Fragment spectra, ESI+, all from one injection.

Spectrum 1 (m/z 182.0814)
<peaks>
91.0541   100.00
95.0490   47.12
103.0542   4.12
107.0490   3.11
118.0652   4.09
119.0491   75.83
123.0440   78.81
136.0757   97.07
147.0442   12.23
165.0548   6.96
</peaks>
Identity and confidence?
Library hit: Tyrosine; C9H11NO3; [M+H]+; c1cc(O)ccc1CC(N)C(=O)O. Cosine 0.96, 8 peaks. Retention 2.5 min.

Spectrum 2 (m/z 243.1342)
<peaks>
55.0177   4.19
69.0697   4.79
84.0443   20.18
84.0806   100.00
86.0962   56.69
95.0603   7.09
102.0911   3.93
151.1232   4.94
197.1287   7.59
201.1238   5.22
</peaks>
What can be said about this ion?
Likely formula C11H18N2O4 ([M+H]+, ion C11H19N2O4+). Class: Carboxylic acids and derivatives. Retention 2.6 min.

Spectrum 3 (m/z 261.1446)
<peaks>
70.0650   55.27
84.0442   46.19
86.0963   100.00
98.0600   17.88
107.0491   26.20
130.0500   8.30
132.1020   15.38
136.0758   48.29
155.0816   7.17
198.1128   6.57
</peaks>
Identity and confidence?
Composition C11H21N2O5+; not identified further. Retention 2.7 min.

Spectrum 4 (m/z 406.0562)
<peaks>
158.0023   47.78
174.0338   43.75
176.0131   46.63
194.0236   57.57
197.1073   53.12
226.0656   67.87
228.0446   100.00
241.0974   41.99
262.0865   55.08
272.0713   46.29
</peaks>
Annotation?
Unassigned. Retention 2.9 min.

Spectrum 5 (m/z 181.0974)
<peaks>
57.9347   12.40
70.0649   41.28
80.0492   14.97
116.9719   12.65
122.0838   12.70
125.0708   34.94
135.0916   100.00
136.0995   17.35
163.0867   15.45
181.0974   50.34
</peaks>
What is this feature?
Composition C9H13N2O2+; not identified further. Retention 3.3 min.

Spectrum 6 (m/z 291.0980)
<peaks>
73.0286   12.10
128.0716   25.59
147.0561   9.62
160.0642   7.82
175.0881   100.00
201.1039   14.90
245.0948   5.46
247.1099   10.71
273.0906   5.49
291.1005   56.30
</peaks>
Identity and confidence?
Not annotated. Retention 3.4 min.

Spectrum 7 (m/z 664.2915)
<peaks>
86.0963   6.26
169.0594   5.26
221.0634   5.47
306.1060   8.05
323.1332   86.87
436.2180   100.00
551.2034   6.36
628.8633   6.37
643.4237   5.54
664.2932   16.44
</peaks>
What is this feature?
Unassigned. Retention 3.7 min.

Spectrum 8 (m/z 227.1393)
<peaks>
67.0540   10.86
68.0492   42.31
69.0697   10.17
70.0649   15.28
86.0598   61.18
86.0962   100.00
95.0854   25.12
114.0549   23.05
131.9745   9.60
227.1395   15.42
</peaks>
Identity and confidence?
C11H18N2O3, [M+H]+: cyclo(L-Leu-L-4-Hyp) or an isomer (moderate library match). CC(C)CC1NC(=O)C2CC(O)CN2C1=O. Retention 3.9 min.

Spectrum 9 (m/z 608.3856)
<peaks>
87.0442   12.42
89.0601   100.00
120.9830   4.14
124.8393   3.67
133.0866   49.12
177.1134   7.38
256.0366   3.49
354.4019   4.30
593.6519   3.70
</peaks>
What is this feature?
C26H54O14, seen as [M+NH4]+; assigned to HO-PEG13-OH, OCCOCCOCCOCCOCCOCCOCCOCCOCCOCCOCCOCCOCCO. Class: Organooxygen compounds. Retention 4.3 min.
Chance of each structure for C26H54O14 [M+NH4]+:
- HO-PEG13-OH, OCCOCCOCCOCCOCCOCCOCCOCCOCCOCCOCCOCCOCCO: 0.96
- something else: 0.04

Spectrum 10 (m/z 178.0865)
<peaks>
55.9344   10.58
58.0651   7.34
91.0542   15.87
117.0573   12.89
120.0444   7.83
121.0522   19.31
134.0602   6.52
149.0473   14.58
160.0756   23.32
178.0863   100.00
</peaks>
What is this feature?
Composition C10H12NO2+; not identified further. Retention 4.4 min.

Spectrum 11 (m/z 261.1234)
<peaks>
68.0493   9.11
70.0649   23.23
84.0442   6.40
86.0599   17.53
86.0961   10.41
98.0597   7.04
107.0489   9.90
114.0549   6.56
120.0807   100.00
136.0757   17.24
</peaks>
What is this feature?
Composition C14H17N2O3+; not identified further. Retention 4.5 min.

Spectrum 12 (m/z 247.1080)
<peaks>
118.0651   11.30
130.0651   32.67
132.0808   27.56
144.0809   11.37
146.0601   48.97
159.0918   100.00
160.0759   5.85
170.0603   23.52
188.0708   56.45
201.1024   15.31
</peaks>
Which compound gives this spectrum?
N-Acetyltryptophan, C13H14N2O3, [M+H]+, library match (level 2). SMILES CC(=O)NC(Cc1c[nH]c2ccccc12)C(=O)O. Retention 4.5 min.

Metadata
Source: Amycolatopsis japonicum
Acquired on: Orbitrap ID-X
Preparation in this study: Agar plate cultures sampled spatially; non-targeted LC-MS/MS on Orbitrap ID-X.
Setting: agar plate
Project: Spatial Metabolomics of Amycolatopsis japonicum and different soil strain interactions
